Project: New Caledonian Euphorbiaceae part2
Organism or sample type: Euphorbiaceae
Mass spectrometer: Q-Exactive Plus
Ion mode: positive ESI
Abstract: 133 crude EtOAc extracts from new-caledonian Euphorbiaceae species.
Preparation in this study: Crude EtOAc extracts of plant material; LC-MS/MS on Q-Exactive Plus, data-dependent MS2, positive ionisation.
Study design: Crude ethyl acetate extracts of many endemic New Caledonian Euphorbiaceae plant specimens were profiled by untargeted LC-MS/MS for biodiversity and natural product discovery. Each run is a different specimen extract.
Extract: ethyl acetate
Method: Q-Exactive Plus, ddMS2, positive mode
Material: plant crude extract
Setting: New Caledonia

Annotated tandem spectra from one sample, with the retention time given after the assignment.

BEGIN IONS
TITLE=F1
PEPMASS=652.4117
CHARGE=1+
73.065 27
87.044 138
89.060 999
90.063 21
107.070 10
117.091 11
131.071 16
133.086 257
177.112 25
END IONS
Tentative: HO-PEG14-OH (C28H58O15, [M+NH4]+), OCCOCCOCCOCCOCCOCCOCCOCCOCCOCCOCCOCCOCCOCCO, or a close isomer. Retention time: 2.2 min.
Peaks:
- 73.065: C4H9O+
- 87.044: C4H7O2+
- 89.060: C4H9O2+
- 117.091: C6H13O2+
- 131.071: C6H11O3+
- 177.112: C8H17O4+

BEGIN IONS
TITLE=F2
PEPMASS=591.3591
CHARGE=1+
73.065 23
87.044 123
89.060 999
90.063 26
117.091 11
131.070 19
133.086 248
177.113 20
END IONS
[M+H]+ of C26H54O14. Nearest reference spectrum HO-PEG13-OH, OCCOCCOCCOCCOCCOCCOCCOCCOCCOCCOCCOCCOCCO; the fit is partial, so an isomer is as likely. Retention time: 2.1 min.
Peaks:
- 87.044: C4H7O2+
- 89.060: C4H9O2+
- 117.091: C6H13O2+
- 131.070: C6H11O3+
- 177.113: C8H17O4+

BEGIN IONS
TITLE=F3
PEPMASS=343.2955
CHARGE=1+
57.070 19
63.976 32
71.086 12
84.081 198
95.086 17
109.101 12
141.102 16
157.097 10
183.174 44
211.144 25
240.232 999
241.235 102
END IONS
Level 3: C19H39N2O3 | [M]+ | Lauramidopropyl betaine or isomer | CCCCCCCCCCCC(=O)NCCC[N+](C)(C)CC(=O)O Chain isomers are possible. Retention time: 4.3 min.
Peaks:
- 57.070: C4H9+
- 71.086: C5H11+
- 95.086: C7H11+
- 109.101: C8H13+
- 240.232: C15H30NO+

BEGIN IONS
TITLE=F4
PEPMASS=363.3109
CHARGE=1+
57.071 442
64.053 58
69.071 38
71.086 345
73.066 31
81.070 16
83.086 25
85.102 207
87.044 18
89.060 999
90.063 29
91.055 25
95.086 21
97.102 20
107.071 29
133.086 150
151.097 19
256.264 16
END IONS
[M+H]+ of C20H42O5. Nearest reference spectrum 3,6,9,12-Tetraoxatetracosan-1-ol, CCCCCCCCCCCCOCCOCCOCCOCCO; the fit is partial, so an isomer is as likely. Chain, branch and double-bond positions are not determined. Retention time: 6.8 min.
Peaks:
- 57.071: C4H9+
- 69.071: C5H9+
- 71.086: C5H11+
- 73.066: C4H9O+
- 83.086: C6H11+
- 85.102: C6H13+
- 87.044: C4H7O2+
- 97.102: C7H13+
- 107.071: C4H11O3+
- 151.097: C6H15O4+

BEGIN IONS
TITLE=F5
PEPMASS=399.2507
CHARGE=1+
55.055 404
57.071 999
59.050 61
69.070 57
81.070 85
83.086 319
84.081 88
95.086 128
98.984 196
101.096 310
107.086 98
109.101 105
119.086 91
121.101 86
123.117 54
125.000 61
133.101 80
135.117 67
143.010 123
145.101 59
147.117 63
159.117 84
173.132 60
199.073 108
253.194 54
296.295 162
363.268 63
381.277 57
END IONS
Tentative: Tri(butoxyethyl)phosphate (C18H39O7P, [M+H]+), CCCCOCCOP(=O)(OCCOCCCC)OCCOCCCC, or a close isomer. Retention time: 5.9 min.
Peaks:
- 55.055: C4H7+
- 57.071: C4H9+
- 83.086: C6H11+
- 98.984: H4O4P+
- 101.096: C6H13O+
- 125.000: C2H6O4P+
- 143.010: C2H8O5P+
- 199.073: C6H16O5P+

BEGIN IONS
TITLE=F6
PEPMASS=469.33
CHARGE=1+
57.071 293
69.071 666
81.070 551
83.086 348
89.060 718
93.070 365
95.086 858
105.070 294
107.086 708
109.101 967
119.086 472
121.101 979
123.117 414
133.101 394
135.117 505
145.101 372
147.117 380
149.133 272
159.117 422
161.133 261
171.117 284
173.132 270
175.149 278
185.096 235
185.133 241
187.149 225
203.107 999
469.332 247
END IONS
Level 4: C30H44O4 | [M+H]+. Retention time: 6.3 min.
Peaks:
- 57.071: C4H9+
- 69.071: C5H9+
- 81.070: C6H9+
- 83.086: C6H11+
- 93.070: C7H9+
- 95.086: C7H11+
- 105.070: C8H9+
- 107.086: C8H11+
- 109.101: C8H13+
- 119.086: C9H11+
- 145.101: C11H13+
- 149.133: C11H17+
- 159.117: C12H15+
- 161.133: C12H17+
- 171.117: C13H15+
- 173.132: C13H17+
- 175.149: C13H19+
- 185.096: C13H13O+
- 185.133: C14H17+
- 187.149: C14H19+
- 203.107: C13H15O2+
- 469.332: C30H45O4+ (precursor)

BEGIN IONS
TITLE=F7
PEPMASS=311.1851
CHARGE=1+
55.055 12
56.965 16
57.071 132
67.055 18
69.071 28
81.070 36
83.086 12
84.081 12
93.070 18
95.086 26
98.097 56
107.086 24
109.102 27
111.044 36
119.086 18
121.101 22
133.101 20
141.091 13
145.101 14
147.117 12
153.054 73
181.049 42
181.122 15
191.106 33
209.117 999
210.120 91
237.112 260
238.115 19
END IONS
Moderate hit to pranolium, CC(C)[N+](C)(C)CC(O)COc1cccc2ccccc12; C18H26NO2 as [M+Na]+. The formula is firmer than the structure. Retention time: 4.5 min.
Peaks:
- 57.071: C4H9+
- 111.044: C6H7O2+
- 141.091: C8H13O2+
- 145.101: C11H13+
- 181.122: C11H17O2+
- 191.106: C12H15O2+
- 209.117: C13H16NNa+•
- 237.112: C14H16NNaO+•

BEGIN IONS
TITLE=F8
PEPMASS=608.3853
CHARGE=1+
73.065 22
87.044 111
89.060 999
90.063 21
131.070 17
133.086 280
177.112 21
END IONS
Formula C26H54O14, ion [M+NH4]+. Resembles HO-PEG13-OH (OCCOCCOCCOCCOCCOCCOCCOCCOCCOCCOCCOCCOCCO) but not peak for peak; possibly an isomer. Retention time: 2.1 min.
Peaks:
- 73.065: C4H9O+
- 87.044: C4H7O2+
- 89.060: C4H9O2+
- 177.112: C8H17O4+

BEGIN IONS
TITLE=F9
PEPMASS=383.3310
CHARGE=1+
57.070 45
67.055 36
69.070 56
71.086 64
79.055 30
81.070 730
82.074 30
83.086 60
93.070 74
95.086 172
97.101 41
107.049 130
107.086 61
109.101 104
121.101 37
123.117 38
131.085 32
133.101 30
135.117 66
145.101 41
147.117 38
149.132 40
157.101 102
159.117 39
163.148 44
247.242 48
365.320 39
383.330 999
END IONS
C27H42O, [M+H]+: CC(C)CCCC(C)C1CCC2C3=CC=C4CC(=O)CCC4(C)C3CCC21C or an isomer (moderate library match). Retention time: 9.2 min.
Peaks:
- 79.055: C6H7+
- 81.070: C6H9+
- 83.086: C6H11+
- 93.070: C7H9+
- 95.086: C7H11+
- 97.101: C7H13+
- 107.049: C7H7O+
- 107.086: C8H11+
- 109.101: C8H13+
- 145.101: C11H13+
- 149.132: C11H17+
- 157.101: C12H13+
- 159.117: C12H15+
- 163.148: C12H19+
- 247.242: C18H31+
- 365.320: C27H41+
- 383.330: C27H43O+ (precursor)
